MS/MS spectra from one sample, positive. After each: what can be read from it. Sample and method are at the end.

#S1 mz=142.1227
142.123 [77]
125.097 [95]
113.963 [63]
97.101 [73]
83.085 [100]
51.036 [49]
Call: The ion is C8H16NO+. Possibly formed in the source. (p = 0.99). It comes off at 0.8 min. Energy setting: 30.
Fragment ions: 142.123 precursor; 125.097 C8H13O+ loss of NH3; 97.101 C7H13+ loss of CH3NO; 83.085 C6H11+ loss of C2H5NO

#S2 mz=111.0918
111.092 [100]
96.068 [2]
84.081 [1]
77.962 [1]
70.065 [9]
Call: The ion is C6H11N2+. (p = 0.99). It comes off at 0.7 min. Energy setting: 30.
Fragment ions: 111.092 precursor; 84.081 C5H10N+ loss of HCN; 70.065 C4H8N+ loss of C2H3N

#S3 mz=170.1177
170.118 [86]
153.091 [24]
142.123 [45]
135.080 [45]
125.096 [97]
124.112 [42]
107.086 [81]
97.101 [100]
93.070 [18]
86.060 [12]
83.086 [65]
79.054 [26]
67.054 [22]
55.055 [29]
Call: The ion is C9H16NO2+. (p = 1.00). It comes off at 0.7 min. Energy setting: 30.
Fragment ions: 170.118 precursor; 153.091 C9H13O2+ loss of NH3; 142.123 C8H16NO+ loss of CO; 135.080 C9H11O+ loss of H2O + NH3; 125.096 C8H13O+ loss of CH3NO; 124.112 C8H14N+ loss of CH2O2; 107.086 C8H11+ loss of CH5NO2; 97.101 C7H13+ loss of C2H3NO2; 93.070 C7H9+ loss of C2H7NO2; 86.060 C4H8NO+ loss of C5H8O; 83.086 C6H11+ loss of C3H5NO2; 79.054 C6H7+ loss of C3H9NO2; 67.054 C5H7+ loss of C4H9NO2; 55.055 C4H7+ loss of C5H9NO2

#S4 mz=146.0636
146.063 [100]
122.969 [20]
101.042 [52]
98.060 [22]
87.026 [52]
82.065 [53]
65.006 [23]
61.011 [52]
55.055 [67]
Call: The ion is C6H12NOS+. Likely class: Sulfoxides. (p = 1.00). It comes off at 0.7 min. Energy setting: 30.
Fragment ions: 146.063 precursor; 101.042 C5H9S+ loss of CH3NO; 98.060 C5H8NO+ loss of CH4S; 87.026 C4H7S+ loss of C2H5NO; 82.065 C5H8N+ loss of CH4OS; 65.006 CH5OS+ loss of C5H7N; 61.011 C2H5S+ loss of C4H7NO; 55.055 C4H7+ loss of C2H5NOS

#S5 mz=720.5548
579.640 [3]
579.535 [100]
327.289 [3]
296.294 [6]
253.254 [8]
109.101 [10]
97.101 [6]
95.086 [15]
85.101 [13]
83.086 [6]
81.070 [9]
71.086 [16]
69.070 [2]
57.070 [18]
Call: PE 34:0, C39H78NO8P, [M+H]+; phosphatidylethanolamine by its class-specific fragments. It comes off at 0.7 min. Energy setting: 30.
Fragment ions: 579.535 C37H71O4+ loss of C2H8NO4P; 296.294 C19H38NO+; 253.254 C17H33O+; 109.101 C8H13+; 97.101 C7H13+; 95.086 C7H11+; 85.101 C6H13+; 83.086 C6H11+; 81.070 C6H9+; 71.086 C5H11+; 57.070 C4H9+

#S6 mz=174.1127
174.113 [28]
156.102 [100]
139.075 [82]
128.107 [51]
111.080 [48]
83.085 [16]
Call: Ion C8H16NO3+, likely [M+H]+ of C8H15NO3; structure open. (p = 0.83). It comes off at 0.7 min. Energy setting: 30.
Fragment ions: 174.113 precursor; 156.102 C8H14NO2+ loss of H2O; 139.075 C8H11O2+ loss of H2O + NH3; 128.107 C7H14NO+ loss of CH2O2; 111.080 C7H11O+ loss of CH5NO2; 83.085 C6H11+ loss of C2H5NO3

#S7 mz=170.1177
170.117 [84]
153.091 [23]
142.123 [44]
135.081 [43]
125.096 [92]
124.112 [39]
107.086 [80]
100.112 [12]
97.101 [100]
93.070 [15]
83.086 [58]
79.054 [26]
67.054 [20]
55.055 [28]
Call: The ion is C9H16NO2+. (p = 1.00). It comes off at 0.7 min. Energy setting: 30.
Fragment ions: 170.117 precursor; 153.091 C9H13O2+ loss of NH3; 142.123 C8H16NO+ loss of CO; 135.081 C9H11O+ loss of H2O + NH3; 125.096 C8H13O+ loss of CH3NO; 124.112 C8H14N+ loss of CH2O2; 107.086 C8H11+ loss of CH5NO2; 100.112 C6H14N+ loss of C3H2O2; 97.101 C7H13+ loss of C2H3NO2; 93.070 C7H9+ loss of C2H7NO2; 83.086 C6H11+ loss of C3H5NO2; 79.054 C6H7+ loss of C3H9NO2; 67.054 C5H7+ loss of C4H9NO2; 55.055 C4H7+ loss of C5H9NO2

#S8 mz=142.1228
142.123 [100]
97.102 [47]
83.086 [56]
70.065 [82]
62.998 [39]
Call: The ion is C8H16NO+. (p = 0.98). It comes off at 0.7 min. Energy setting: 30.
Fragment ions: 142.123 precursor; 97.102 C7H13+ loss of CH3NO; 83.086 C6H11+ loss of C2H5NO; 70.065 C4H8N+ loss of C4H8O

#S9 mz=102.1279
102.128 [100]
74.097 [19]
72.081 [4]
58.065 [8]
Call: Ion C6H16N+, likely [M+H]+ of C6H15N; structure open. Likely class: Organonitrogen compounds. (p = 0.92). It comes off at 0.7 min. Energy setting: 30.
Ranked candidates for C6H15N [M+H]+: Triethylamine, CCN(CC)CC (0.45); something else (0.55)
Fragment ions: 102.128 precursor; 74.097 C4H12N+ loss of C2H4; 72.081 C4H10N+ loss of C2H6; 58.065 C3H8N+ loss of C3H8

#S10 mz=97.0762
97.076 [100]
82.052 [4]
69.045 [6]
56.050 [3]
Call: The ion is C5H9N2+. (p = 1.00). It comes off at 0.7 min. Energy setting: 30.
Fragment ions: 97.076 precursor; 69.045 C3H5N2+ loss of C2H4; 56.050 C3H6N+ loss of C2H3N

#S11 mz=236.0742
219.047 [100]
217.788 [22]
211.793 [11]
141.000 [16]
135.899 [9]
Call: The ion is C12H14NO2S+. (p = 0.92). It comes off at 0.7 min. Energy setting: 30.
Fragment ions: 219.047 C12H11O2S+ loss of NH3; 141.000 C6H5O2S+ loss of C6H9N

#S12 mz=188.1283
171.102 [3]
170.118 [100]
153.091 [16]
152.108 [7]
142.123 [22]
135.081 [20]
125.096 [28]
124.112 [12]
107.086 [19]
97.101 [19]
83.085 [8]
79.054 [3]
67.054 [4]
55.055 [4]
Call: Ion C9H18NO3+, likely [M+H]+ of C9H17NO3; structure open. Likely class: Fatty Acyls. (p = 0.98). It comes off at 0.7 min. Energy setting: 30.
Ranked candidates for C9H17NO3 [M+H]+: 9-amino-9-oxononanoic acid, NC(=O)CCCCCCCC(=O)O (0.35); 8-amino-7-oxononanoic acid, CC(N)C(=O)CCCCCC(=O)O (0.07); 8-amino-2-methyl-8-oxooctanoic acid, CC(CCCCCC(N)=O)C(=O)O (0.05); something else (0.53)
Fragment ions: 170.118 C9H16NO2+ loss of H2O; 153.091 C9H13O2+ loss of H2O + NH3; 152.108 C9H14NO+ loss of 2 H2O; 142.123 C8H16NO+ loss of CH2O2; 135.081 C9H11O+ loss of 2 H2O + NH3; 125.096 C8H13O+ loss of CH5NO2; 124.112 C8H14N+ loss of CH2O2 + H2O; 107.086 C8H11+ loss of CH7NO3; 97.101 C7H13+ loss of C2H5NO3; 83.085 C6H11+ loss of C3H7NO3

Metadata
Species: Arabidopsis thaliana
Instrument: Thermo Q Exactive HF hybrid Orbitrap
Sample: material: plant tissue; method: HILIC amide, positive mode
Data set: Arabidopsis Nit1 knockout metabolomics
